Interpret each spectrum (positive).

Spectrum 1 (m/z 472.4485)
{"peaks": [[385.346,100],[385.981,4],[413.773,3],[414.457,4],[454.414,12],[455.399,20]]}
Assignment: Unassigned. Retention time: 584 s.

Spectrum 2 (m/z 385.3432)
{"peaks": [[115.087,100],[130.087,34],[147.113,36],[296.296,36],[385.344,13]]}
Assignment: Composition C22H45N2O3+; not identified further. Possibly an in-source product of scan 1. Retention time: 581 s.
Annotated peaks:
385.344 = precursor
296.296 = C19H38NO+ loss of C3H7NO2
147.113 = C6H15N2O2+
130.087 = C6H12NO2+
115.087 = C5H11N2O+

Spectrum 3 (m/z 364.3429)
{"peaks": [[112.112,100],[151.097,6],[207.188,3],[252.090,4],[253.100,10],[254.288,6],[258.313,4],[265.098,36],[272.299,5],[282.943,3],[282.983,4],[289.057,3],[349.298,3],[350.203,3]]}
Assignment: Composition C20H46NO4+; not identified further. Another ion of the same compound would help confirm this. Retention time: 587 s.
Annotated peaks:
151.097 = C6H15O4+

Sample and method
Organism or sample type: Homo sapiens
MS platform: LTQ Orbitrap Velos
Run details: time: 48 h; strain: HEK293T; material: cells
Title: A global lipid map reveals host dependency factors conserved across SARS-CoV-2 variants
